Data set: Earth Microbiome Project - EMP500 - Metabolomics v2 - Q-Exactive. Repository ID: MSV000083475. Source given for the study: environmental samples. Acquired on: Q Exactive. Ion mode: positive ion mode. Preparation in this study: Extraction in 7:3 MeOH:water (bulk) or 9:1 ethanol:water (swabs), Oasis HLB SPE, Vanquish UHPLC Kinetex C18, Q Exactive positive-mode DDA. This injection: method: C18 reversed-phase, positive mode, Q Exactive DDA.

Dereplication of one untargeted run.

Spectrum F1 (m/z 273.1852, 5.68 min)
+++, 33-100%: 227.180 [C17H23+] / 245.190 [C17H25O+] / 273.185 [C18H25O2+ precursor]. ++, 8-33%: 79.054 [C6H7+] / 81.070 [C6H9+] / 91.054 [C7H7+] / 93.070 [C7H9+] / 95.086 [C7H11+] / 105.070 [C8H9+] / 107.086 [C8H11+] / 117.070 [C9H9+] / 119.086 [C9H11+] / 129.070 [C10H9+] / 131.086 / 133.065 [C9H9O+] / 133.101 / 143.086 [C11H11+] / 145.101 / 157.101 / 159.117 / 161.096 [C11H13O+] / 171.117 / 175.112 [C12H15O+] / 185.132 [C14H17+] / 189.127 [C13H17O+] / 255.175 [C18H23O+]. +, 0-8%: 147.117 / 203.107 [C13H15O2+].
Annotation: Ion formula C18H25O2+; adduct and structure open. (p = 1.00)

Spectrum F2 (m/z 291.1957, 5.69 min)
+++, 33-100%: 245.190 [C17H25O+] / 291.196 [C18H27O3+ precursor]. ++, 8-33%: 55.018 [C3H3O+] / 55.055 [C4H7+] / 81.070 [C6H9+] / 93.070 [C7H9+] / 95.086 [C7H11+] / 107.049 [C7H7O+] / 125.096 [C8H13O+] / 133.101 / 161.096 [C11H13O+] / 177.128 [C12H17O+] / 273.185 [C18H25O2+]. +, 0-8%: 67.055 [C5H7+] / 69.070 [C5H9+] / 79.054 [C6H7+] / 91.054 [C7H7+] / 97.101 [C7H13+] / 105.070 [C8H9+] / 107.086 [C8H11+] / 149.096 [C10H13O+] / 151.075 [C9H11O2+] / 165.091 [C10H13O2+] / 175.112 [C12H15O+] / 179.106 [C11H15O2+] / 193.123 / 207.102 / 263.200.
Annotation: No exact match. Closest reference: FA 18:4;O ([M+H-H2O]+ 275.2006), shifted by +15.9949 (+O). Ion formula C18H27O3+. The formula is firmer than the structure.

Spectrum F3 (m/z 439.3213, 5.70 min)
+++, 33-100%: 95.086 [C7H11+] / 109.101 [C8H13+] / 189.164 [C14H21+] / 191.179 / 203.180 [C15H23+] / 439.315. ++, 8-33%: 81.070 [C6H9+] / 83.086 [C6H11+] / 93.070 [C7H9+] / 105.070 [C8H9+] / 107.086 [C8H11+] / 119.086 [C9H11+] / 121.101 / 123.117 [C9H15+] / 133.101 / 135.117 / 137.133 [C10H17+] / 145.101 / 147.117 / 149.133 [C11H17+] / 159.117 / 161.133 / 173.132 / 175.148 [C13H19+] / 187.149 [C14H19+] / 201.164 [C15H21+] / 205.195 / 249.185 [C16H25O2+].
Annotation: Level 3: related to the [M+H]+ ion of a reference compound, CC(=CCCC(C)C1CCC2(C)C3=CCC4C(C)(C)C(=O)CCC4(C)C3CCC12C)C(=O)O, with -CH4 (-16.0313 Da). Likely C29H42O3, observed as [M+H]+. Treat the relationship as a lead only.

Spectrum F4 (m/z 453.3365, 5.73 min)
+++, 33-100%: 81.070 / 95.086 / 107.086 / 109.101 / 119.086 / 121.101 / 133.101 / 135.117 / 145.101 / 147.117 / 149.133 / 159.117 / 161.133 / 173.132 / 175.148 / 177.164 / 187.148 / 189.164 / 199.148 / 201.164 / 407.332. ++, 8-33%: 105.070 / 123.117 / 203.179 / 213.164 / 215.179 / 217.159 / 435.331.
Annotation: Unassigned.

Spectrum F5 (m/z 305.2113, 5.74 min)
+++, 33-100%: 79.055 [C6H7+] / 81.070 [C6H9+] / 83.086 [C6H11+] / 93.070 [C7H9+] / 95.086 [C7H11+] / 119.086 [C9H11+] / 125.096 [C8H13O+] / 135.081 [C9H11O+] / 145.101 / 147.080 [C10H11O+] / 161.096 [C11H13O+] / 273.185 / 305.211 [C19H29O3+ precursor]. ++, 8-33%: 55.055 [C4H7+] / 67.055 [C5H7+] / 91.054 [C7H7+] / 97.101 [C7H13+] / 105.070 [C8H9+] / 107.049 [C7H7O+] / 107.086 [C8H11+] / 109.065 [C7H9O+] / 117.070 [C9H9+] / 121.065 [C8H9O+] / 121.101 / 131.086 / 133.101 / 157.101 / 171.117.
Annotation: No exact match. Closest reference: FA 18:3;O2 ([M+H-H2O]+ 293.2111), shifted by +12.0000 (+C). That gives C19H29O3+. Treat the relationship as a lead only.

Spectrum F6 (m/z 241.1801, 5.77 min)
+++, 33-100%: 57.070 [C4H9+] / 71.050 [C4H7O+] / 81.070 [C6H9+] / 93.070 [C7H9+] / 95.086 [C7H11+] / 127.112 [C8H15O+] / 159.117 / 171.117 / 223.169 [C14H23O2+]. ++, 8-33%: 67.055 [C5H7+] / 79.055 [C6H7+] / 83.086 [C6H11+] / 97.065 [C6H9O+] / 107.085 [C8H11+] / 109.101 [C8H13+] / 117.070 [C9H9+] / 119.086 [C9H11+] / 121.101 / 131.086 / 133.102 / 135.117 / 143.086 [C11H11+] / 145.101 / 157.101 / 177.164 [C13H21+] / 185.133 / 195.175 [C13H23O+] / 199.149.
Annotation: Ion formula C14H25O3+; adduct and structure open. (p = 0.99)

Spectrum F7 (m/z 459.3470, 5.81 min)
+++, 33-100%: 459.348 [C29H47O4+ precursor]. ++, 8-33%: 69.070 [C5H9+] / 81.070 [C6H9+] / 83.086 [C6H11+] / 93.070 [C7H9+] / 95.086 [C7H11+] / 97.101 [C7H13+] / 107.086 [C8H11+] / 109.101 [C8H13+] / 119.086 [C9H11+] / 121.101 / 123.117 [C9H15+] / 133.101 / 135.117 / 137.132 [C10H17+] / 145.102 / 147.117 / 159.117 / 211.148 / 405.314 / 423.327 [C29H43O2+] / 441.337 [C29H45O3+]. +, 0-8%: 55.055 [C4H7+] / 57.070 [C4H9+] / 157.101 / 173.097 [C12H13O+] / 183.117 / 301.180.
Annotation: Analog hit: Ergosterol peroxide | CC(C)C(C)C=CC(C)C1CCC2C1(C)CCC1C23C=CC2(CC(O)CCC12C)OO3 | [M+H]+ | delta +30.0106 | +CH2O. Formula C29H46O4, [M+H]+. Treat the relationship as a lead only.

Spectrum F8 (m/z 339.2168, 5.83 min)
+++, 33-100%: 55.055 [C4H7+] / 57.034 [C3H5O+] / 67.055 [C5H7+] / 79.054 [C6H7+] / 81.070 [C6H9+] / 83.086 [C6H11+] / 93.070 [C7H9+] / 95.086 [C7H11+] / 97.065 [C6H9O+] / 97.101 [C7H13+] / 107.049 [C7H7O+] / 107.086 [C8H11+] / 109.028 [C6H5O2+] / 123.080 [C8H11O+] / 125.060 [C7H9O2+] / 125.096 [C8H13O+] / 133.101 / 135.044 [C8H7O2+] / 151.075 [C9H11O2+] / 159.081 [C11H11O+] / 193.123 [C12H17O2+] / 233.154 [C15H21O2+] / 271.169 [C18H23O2+] / 289.180 [C18H25O3+] / 291.092. ++, 8-33%: 105.070 [C8H9+] / 135.081 [C9H11O+] / 161.096 [C11H13O+].
Annotation: Ion formula C19H31O5+; adduct and structure open. (p = 1.00)
